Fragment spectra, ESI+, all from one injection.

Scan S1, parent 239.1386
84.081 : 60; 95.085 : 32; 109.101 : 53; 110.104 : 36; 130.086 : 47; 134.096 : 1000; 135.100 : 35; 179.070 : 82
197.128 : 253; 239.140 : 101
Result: C12H19N2O3+; most likely C12H18N2O3 as [M+H]+. No structure assigned. Likely class: Carboxylic acids and derivatives. Confidence 0.97. RT = 3.0 min.
Peaks:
  84.081 C5H10N+
  109.101 C8H13+
  130.086 C6H12NO2+
  134.096 C9H12N+
  179.070 C10H11O3+ loss of C2H8N2
  197.128 C10H17N2O2+ loss of C2H2O
  239.140 C12H19N2O3+ (precursor)
Chance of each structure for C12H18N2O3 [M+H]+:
  CC(=O)NC(CCCCn1cccc1)C(=O)O (in silico) (13%)
  CC(=O)c1cccn1CCCCC(N)C(=O)O (in silico) (6%)
  something else (81%)

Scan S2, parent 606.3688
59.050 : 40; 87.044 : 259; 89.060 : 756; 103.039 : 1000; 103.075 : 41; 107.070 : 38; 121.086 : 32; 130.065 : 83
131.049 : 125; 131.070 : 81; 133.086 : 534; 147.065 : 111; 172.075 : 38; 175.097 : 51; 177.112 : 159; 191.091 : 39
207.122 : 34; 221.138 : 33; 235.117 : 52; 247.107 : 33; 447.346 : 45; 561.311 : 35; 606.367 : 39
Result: C26H56NO14+; most likely C26H52O14 as [M+NH4]+. No structure assigned. Confidence 0.99. RT = 3.0 min.
Peaks:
  59.050 C3H7O+
  87.044 C4H7O2+
  89.060 C4H9O2+
  103.039 C4H7O3+
  103.075 C5H11O2+
  131.049 C9H7O+
  131.070 C6H11O3+
  133.086 C6H13O3+
  147.065 C6H11O4+
  175.097 C8H15O4+
  177.112 C8H17O4+
  235.117 C10H19O6+
  606.367 C26H56NO14+ (precursor)
Chance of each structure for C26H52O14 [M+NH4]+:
  CCOC(=O)COCCOCCOCCOCCOCCOCCOCCOCCOCCOCCOCCO (in silico) (11%)
  COC(=O)CCOCCOCCOCCOCCOCCOCCOCCOCCOCCOCCOCCO (6%)
  something else (83%)

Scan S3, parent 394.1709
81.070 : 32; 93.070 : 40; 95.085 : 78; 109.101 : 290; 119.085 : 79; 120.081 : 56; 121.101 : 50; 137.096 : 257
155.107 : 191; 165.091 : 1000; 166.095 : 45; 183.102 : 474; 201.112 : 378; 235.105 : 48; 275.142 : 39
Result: C16H28NO10+; most likely C16H24O10 as [M+NH4]+. No structure assigned. Confidence 0.95. RT = 2.9 min.
Peaks:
  95.085 C7H11+
  109.101 C8H13+
  119.085 C9H11+
  121.101 C9H13+
  137.096 C9H13O+
  155.107 C9H15O2+
  165.091 C10H13O2+
  183.102 C10H15O3+
  201.112 C10H17O4+

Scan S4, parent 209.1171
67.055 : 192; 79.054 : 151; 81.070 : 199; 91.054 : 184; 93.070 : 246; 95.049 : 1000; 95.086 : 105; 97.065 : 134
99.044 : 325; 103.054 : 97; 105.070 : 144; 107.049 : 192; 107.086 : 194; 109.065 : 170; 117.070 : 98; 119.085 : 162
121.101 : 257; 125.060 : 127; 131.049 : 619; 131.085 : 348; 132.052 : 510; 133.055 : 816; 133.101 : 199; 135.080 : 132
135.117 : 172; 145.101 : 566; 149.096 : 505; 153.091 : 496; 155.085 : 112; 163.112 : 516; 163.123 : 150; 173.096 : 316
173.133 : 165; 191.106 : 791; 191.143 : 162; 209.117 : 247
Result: Ion formula C12H17O3+; adduct and structure open. Confidence 1.00. RT = 3.0 min.
Peaks:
  67.055 C5H7+
  79.054 C6H7+
  81.070 C6H9+
  91.054 C7H7+
  93.070 C7H9+
  95.049 C6H7O+
  95.086 C7H11+
  97.065 C6H9O+
  99.044 C5H7O2+
  103.054 C8H7+
  105.070 C8H9+
  107.049 C7H7O+
  107.086 C8H11+
  109.065 C7H9O+
  117.070 C9H9+ loss of C3H8O3
  119.085 C9H11+ loss of C3H6O3
  121.101 C9H13+ loss of C3H4O3
  125.060 C7H9O2+ loss of C5H8O
  131.049 C9H7O+ loss of C3H10O2
  131.085 C10H11+ loss of C2H6O3
  133.101 C10H13+ loss of C2H4O3
  135.080 C9H11O+ loss of C3H6O2
  135.117 C10H15+ loss of C2H2O3
  145.101 C11H13+ loss of CH2O2 + H2O
  149.096 C10H13O+ loss of C2H4O2
  153.091 C9H13O2+ loss of C3H4O
  155.085 C12H11+ loss of 3 H2O
  163.112 C11H15O+ loss of CH2O2
  173.096 C12H13O+ loss of 2 H2O
  191.106 C12H15O2+ loss of H2O
  209.117 C12H17O3+ (precursor)

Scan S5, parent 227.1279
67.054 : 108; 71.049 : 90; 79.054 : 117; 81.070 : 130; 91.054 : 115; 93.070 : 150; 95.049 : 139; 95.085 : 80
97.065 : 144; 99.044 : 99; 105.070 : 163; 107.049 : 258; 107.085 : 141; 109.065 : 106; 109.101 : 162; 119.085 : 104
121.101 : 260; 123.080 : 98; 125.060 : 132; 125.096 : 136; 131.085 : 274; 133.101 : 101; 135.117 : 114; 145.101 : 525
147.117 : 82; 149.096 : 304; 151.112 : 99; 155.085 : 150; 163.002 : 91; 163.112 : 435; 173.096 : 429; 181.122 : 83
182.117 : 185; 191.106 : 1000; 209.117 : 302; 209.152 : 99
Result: Ion formula C12H19O4+; adduct and structure open. May be an in-source fragment. Confidence 1.00. RT = 3.0 min.
Peaks:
  67.054 C5H7+
  71.049 C4H7O+
  79.054 C6H7+
  81.070 C6H9+
  91.054 C7H7+
  93.070 C7H9+
  95.049 C6H7O+
  95.085 C7H11+
  97.065 C6H9O+
  99.044 C5H7O2+
  105.070 C8H9+
  107.049 C7H7O+
  107.085 C8H11+
  109.065 C7H9O+
  109.101 C8H13+
  119.085 C9H11+
  121.101 C9H13+
  123.080 C8H11O+
  125.060 C7H9O2+
  125.096 C8H13O+
  131.085 C10H11+ loss of C2H8O4
  133.101 C10H13+ loss of C2H6O4
  135.117 C10H15+ loss of C2H4O4
  145.101 C11H13+ loss of CH6O4
  147.117 C11H15+ loss of CH4O4
  149.096 C10H13O+ loss of C2H6O3
  151.112 C10H15O+ loss of C2H4O3
  155.085 C12H11+ loss of H8O4
  163.112 C11H15O+ loss of CH2O2 + H2O
  173.096 C12H13O+ loss of 3 H2O
  181.122 C11H17O2+ loss of CH2O2
  191.106 C12H15O2+ loss of 2 H2O
  209.117 C12H17O3+ loss of H2O

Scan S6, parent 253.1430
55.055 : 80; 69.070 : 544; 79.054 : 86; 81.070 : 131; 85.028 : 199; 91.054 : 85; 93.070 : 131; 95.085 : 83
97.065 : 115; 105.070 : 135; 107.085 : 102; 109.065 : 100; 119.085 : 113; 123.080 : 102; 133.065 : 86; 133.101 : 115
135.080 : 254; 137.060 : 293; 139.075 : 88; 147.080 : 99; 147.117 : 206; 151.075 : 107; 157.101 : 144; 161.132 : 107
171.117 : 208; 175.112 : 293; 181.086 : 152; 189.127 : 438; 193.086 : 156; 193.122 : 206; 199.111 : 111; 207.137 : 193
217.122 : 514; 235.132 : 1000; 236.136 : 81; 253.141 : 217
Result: C14H21O4+; most likely C14H20O4 as [M+H]+. No structure assigned. Confidence 0.95. RT = 3.0 min.
Peaks:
  55.055 C4H7+
  69.070 C5H9+
  79.054 C6H7+
  81.070 C6H9+
  85.028 C4H5O2+
  91.054 C7H7+
  93.070 C7H9+
  95.085 C7H11+
  97.065 C6H9O+
  105.070 C8H9+
  107.085 C8H11+
  109.065 C7H9O+
  119.085 C9H11+
  123.080 C8H11O+
  133.065 C9H9O+
  133.101 C10H13+
  135.080 C9H11O+
  137.060 C8H9O2+
  139.075 C8H11O2+
  147.080 C10H11O+
  147.117 C11H15+
  151.075 C9H11O2+
  157.101 C12H13+ loss of C2H8O4
  161.132 C12H17+ loss of C2H4O4
  171.117 C13H15+ loss of CH6O4
  175.112 C12H15O+ loss of C2H6O3
  181.086 C10H13O3+ loss of C4H8O
  189.127 C13H17O+ loss of CH2O2 + H2O
  193.086 C11H13O3+ loss of C3H8O
  193.122 C12H17O2+ loss of C2H4O2
  199.111 C14H15O+ loss of 3 H2O
  207.137 C13H19O2+ loss of CH2O2
  217.122 C14H17O2+ loss of 2 H2O
  235.132 C14H19O3+ loss of H2O
  253.141 C14H21O4+ (precursor)

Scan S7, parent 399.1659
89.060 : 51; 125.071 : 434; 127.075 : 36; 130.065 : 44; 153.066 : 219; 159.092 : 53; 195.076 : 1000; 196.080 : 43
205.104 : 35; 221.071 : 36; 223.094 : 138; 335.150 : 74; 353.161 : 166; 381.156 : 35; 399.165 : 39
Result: C20H23N4O5+; most likely C20H22N4O5 as [M+H]+. No structure assigned. Likely class: Carboxylic acids and derivatives. Confidence 1.00. RT = 3.0 min.
Peaks:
  125.071 C6H9N2O+
  130.065 C9H8N+
  153.066 C7H9N2O2+
  159.092 C10H11N2+
  195.076 C9H11N2O3+
  223.094 C10H13N3O3+•
  335.150 C19H19N4O2+ loss of CH2O2 + H2O
  353.161 C19H21N4O3+ loss of CH2O2
  399.165 C20H23N4O5+ (precursor)
Chance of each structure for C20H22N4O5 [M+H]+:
  O=C(CC1NC(=O)C2CCCN2C1=O)NC(Cc1c[nH]c2ccccc12)C(=O)O (in silico) (21%)
  something else (79%)

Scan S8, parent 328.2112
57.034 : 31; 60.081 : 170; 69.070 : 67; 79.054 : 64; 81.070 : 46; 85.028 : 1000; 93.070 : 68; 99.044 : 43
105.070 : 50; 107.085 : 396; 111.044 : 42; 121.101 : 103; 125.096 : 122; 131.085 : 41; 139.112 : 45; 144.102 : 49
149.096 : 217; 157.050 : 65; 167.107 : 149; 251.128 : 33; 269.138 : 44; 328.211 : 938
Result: acylcarnitine; CAR 10:2;O; C17H29NO5; [M+H]+. RT = 3.0 min.
Peaks:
  60.081 C3H10N+
  69.070 C5H9+
  79.054 C6H7+
  81.070 C6H9+
  85.028 C4H5O2+
  93.070 C7H9+
  99.044 C5H7O2+
  105.070 C8H9+
  107.085 C8H11+
  111.044 C6H7O2+
  121.101 C9H13+
  125.096 C8H13O+
  131.085 C10H11+
  139.112 C9H15O+
  144.102 C7H14NO2+
  149.096 C10H13O+
  157.050 C7H9O4+
  167.107 C10H15O2+
  269.138 C14H21O5+ loss of C3H9N
  328.211 C17H30NO5+ (precursor)

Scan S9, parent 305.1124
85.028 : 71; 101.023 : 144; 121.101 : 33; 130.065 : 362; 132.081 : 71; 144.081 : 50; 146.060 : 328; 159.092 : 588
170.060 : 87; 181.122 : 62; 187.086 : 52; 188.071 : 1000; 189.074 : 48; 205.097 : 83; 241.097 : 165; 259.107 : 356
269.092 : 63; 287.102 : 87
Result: Neutral formula C15H16N2O5 ([M+H]+); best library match 2-(3-carboxypropanoylamino)-3-indol-3-ylpropanoic acid, SMILES O=C(O)CCC(O)=NC(Cc1c[nH]c2ccccc12)C(=O)O. Stereochemistry is not determined. RT = 2.9 min.
Peaks:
  101.023 C4H5O3+
  130.065 C9H8N+ indolylmethyl (quinolinium)
  132.081 C9H10N+ from *Cc1c[nH]c2ccccc12
  144.081 C10H10N+
  146.060 C9H8NO+
  159.092 C10H11N2+ tryptophan immonium
  170.060 C11H8NO+
  187.086 C11H11N2O+
  188.071 C11H10NO2+ from *C(Cc1c[nH]c2ccccc12)C(=O)O
  205.097 C11H13N2O2+
  241.097 C14H13N2O2+ loss of CH2O2 + H2O
  259.107 C14H15N2O3+ loss of CH2O2
  269.092 C15H13N2O3+ loss of 2 H2O
  287.102 C15H15N2O4+ loss of H2O

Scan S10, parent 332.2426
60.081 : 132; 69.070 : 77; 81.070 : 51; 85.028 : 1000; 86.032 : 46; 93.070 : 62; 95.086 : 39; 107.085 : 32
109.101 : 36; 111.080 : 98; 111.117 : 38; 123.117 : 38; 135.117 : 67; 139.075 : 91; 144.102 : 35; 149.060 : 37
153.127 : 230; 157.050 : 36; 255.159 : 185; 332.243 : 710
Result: Fragments are those of a acylcarnitine. Mass fits CAR 10:0;O, C17H33NO5, as [M+H]+. RT = 3.0 min.
Peaks:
  60.081 C3H10N+
  69.070 C5H9+
  81.070 C6H9+
  85.028 C4H5O2+
  93.070 C7H9+
  111.080 C7H11O+
  135.117 C10H15+
  139.075 C8H11O2+
  153.127 C10H17O+
  255.159 C14H23O4+ loss of C3H11NO
  332.243 C17H34NO5+ (precursor)

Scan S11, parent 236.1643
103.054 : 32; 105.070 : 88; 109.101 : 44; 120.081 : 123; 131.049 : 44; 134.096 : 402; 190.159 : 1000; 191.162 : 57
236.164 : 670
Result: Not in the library, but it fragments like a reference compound (CCC=CCCCNC(Cc1ccccc1)C(=O)O) offset by -26.0157 = -C2H2. Ion C14H22NO2+, neutral C14H21NO2. Most simply C2H2 fewer, position undetermined. The link is tentative. RT = 2.9 min.
Peaks:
  103.054 C8H7+
  105.070 C8H9+
  120.081 C8H10N+
  134.096 C9H12N+
  190.159 C13H20N+ loss of CH2O2
  236.164 C14H22NO2+ (precursor)

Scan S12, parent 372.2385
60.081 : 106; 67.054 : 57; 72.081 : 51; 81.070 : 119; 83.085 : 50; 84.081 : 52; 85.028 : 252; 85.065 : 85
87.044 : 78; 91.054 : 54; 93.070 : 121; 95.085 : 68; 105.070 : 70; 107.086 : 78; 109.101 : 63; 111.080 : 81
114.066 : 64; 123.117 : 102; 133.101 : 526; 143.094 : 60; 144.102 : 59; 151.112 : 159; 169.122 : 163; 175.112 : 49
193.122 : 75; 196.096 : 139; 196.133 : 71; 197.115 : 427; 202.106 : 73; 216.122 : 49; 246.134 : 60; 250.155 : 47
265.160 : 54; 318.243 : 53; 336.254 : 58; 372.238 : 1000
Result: Fragments are those of a acylcarnitine. Mass fits CAR 12:2;O2, C19H33NO6, as [M+H]+. RT = 3.0 min.
Peaks:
  60.081 C3H10N+
  67.054 C5H7+
  72.081 C4H10N+
  81.070 C6H9+
  83.085 C6H11+
  84.081 C5H10N+
  85.028 C4H5O2+
  85.065 C5H9O+
  87.044 C4H7O2+
  91.054 C7H7+
  93.070 C7H9+
  95.085 C7H11+
  105.070 C8H9+
  107.086 C8H11+
  109.101 C8H13+
  111.080 C7H11O+
  123.117 C9H15+
  133.101 C10H13+
  144.102 C7H14NO2+
  151.112 C10H15O+
  169.122 C10H17O2+
  175.112 C12H15O+
  193.122 C12H17O2+
  196.096 C10H14NO3+
  196.133 C11H18NO2+
  202.106 C9H16NO4+
  216.122 C10H18NO4+
  246.134 C11H20NO5+
  372.238 C19H34NO6+ (precursor)

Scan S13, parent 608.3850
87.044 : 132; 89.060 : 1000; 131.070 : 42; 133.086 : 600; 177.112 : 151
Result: Level 3: C26H54O14 | [M+NH4]+ | HO-PEG13-OH or isomer | OCCOCCOCCOCCOCCOCCOCCOCCOCCOCCOCCOCCOCCO. RT = 3.1 min.
Peaks:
  87.044 C4H7O2+
  89.060 C4H9O2+
  133.086 C6H13O3+
  177.112 C8H17O4+

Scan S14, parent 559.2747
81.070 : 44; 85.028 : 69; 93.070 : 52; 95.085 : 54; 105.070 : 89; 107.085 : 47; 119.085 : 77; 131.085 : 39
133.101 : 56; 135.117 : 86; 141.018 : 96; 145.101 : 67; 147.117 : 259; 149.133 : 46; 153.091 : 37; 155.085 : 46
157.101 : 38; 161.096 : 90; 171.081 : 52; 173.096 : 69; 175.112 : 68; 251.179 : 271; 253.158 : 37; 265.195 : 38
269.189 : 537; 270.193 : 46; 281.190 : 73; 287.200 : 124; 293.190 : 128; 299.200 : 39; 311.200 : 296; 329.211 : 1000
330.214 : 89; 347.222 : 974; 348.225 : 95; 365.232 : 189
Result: C27H43O12+; most likely C27H42O12 as [M+H]+. No structure assigned. Likely class: Steroids and steroid derivatives. Confidence 0.95. RT = 3.0 min.
Peaks:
  81.070 C6H9+
  85.028 C4H5O2+
  93.070 C7H9+
  95.085 C7H11+
  105.070 C8H9+
  107.085 C8H11+
  119.085 C9H11+
  133.101 C10H13+
  135.117 C10H15+
  141.018 C6H5O4+
  145.101 C11H13+
  147.117 C11H15+
  149.133 C11H17+
  155.085 C12H11+
  161.096 C11H13O+
  171.081 C12H11O+
  173.096 C12H13O+
  175.112 C12H15O+
  251.179 C19H23+
  269.189 C19H25O+
  281.190 C20H25O+
  287.200 C19H27O2+
  293.190 C21H25O+
  329.211 C21H29O3+
  347.222 C21H31O4+
  365.232 C21H33O5+

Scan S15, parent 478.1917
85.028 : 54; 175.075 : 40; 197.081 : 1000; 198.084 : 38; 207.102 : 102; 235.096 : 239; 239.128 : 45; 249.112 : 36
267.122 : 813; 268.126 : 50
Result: C20H32NO12+; most likely C20H28O12 as [M+NH4]+. No structure assigned. Confidence 0.95. RT = 3.0 min.
Peaks:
  85.028 C4H5O2+
  175.075 C11H11O2+
  197.081 C10H13O4+
  207.102 C12H15O3+
  235.096 C13H15O4+
  239.128 C13H19O4+
  267.122 C14H19O5+

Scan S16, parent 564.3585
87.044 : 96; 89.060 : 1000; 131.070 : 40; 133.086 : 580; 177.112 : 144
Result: Putatively dodecaethylene glycol (C24H50O13, [M+NH4]+): OCCOCCOCCOCCOCCOCCOCCOCCOCCOCCOCCOCCO. RT = 3.0 min.
Peaks:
  87.044 C4H7O2+
  89.060 C4H9O2+ from *CCOCCO
  131.070 C6H11O3+
  133.086 C6H13O3+ from *CCOCCOCCO
  177.112 C8H17O4+ from *CCOCCOCCOCCO

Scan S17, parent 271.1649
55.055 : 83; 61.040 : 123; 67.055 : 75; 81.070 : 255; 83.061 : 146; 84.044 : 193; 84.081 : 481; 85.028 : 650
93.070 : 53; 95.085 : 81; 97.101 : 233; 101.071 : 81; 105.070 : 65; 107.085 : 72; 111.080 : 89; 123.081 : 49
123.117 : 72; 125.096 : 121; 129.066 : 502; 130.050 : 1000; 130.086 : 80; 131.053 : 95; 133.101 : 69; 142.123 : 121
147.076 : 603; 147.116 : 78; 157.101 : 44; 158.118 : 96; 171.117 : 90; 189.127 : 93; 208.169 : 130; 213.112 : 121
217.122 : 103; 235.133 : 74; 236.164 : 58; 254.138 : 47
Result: Ion formula C13H23N2O4+; adduct and structure open. Likely class: Carboxylic acids and derivatives. Confidence 1.00. RT = 2.9 min.
Peaks:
  55.055 C4H7+
  67.055 C5H7+
  81.070 C6H9+
  83.061 C4H7N2+
  84.044 C4H6NO+
  84.081 C5H10N+
  85.028 C4H5O2+
  93.070 C7H9+
  95.085 C7H11+
  97.101 C7H13+
  101.071 C4H9N2O+
  105.070 C8H9+
  107.085 C8H11+
  111.080 C7H11O+
  123.081 C8H11O+
  123.117 C9H15+
  125.096 C8H13O+
  129.066 C5H9N2O2+
  130.050 C5H8NO3+
  130.086 C6H12NO2+
  133.101 C10H13+
  142.123 C8H16NO+
  147.076 C5H11N2O3+
  147.116 C11H15+
  157.101 C12H13+
  158.118 C8H16NO2+
  213.112 C11H17O4+ loss of C2H6N2
  254.138 C13H20NO4+ loss of NH3

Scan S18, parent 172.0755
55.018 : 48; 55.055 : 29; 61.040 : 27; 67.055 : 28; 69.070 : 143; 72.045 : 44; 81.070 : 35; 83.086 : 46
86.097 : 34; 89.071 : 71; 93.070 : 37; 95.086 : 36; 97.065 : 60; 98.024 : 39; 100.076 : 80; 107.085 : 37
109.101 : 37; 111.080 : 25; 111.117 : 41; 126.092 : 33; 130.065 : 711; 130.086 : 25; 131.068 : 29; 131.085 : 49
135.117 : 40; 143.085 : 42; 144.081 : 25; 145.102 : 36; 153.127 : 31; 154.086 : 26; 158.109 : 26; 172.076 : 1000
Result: Ion formula C11H10NO+; adduct and structure open. Confidence 0.90. RT = 3.0 min.
Peaks:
  55.018 C3H3O+
  72.045 C3H6NO+
  130.065 C9H8N+ loss of C2H2O
  172.076 C11H10NO+ (precursor)

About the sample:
Species: Homo sapiens
MS platform: Q Exactive
Preparation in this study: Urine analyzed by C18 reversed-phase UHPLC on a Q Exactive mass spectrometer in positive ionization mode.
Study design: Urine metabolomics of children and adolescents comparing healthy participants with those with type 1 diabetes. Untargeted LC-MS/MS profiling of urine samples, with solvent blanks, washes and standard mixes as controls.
Method: C18 RP-UHPLC positive mode, Q Exactive
Material: urine
Clinical group: healthy
Project: SEED Grants - - Urine
Tags: GNPS, Urine, SEED Grants, Metabolomics
Repository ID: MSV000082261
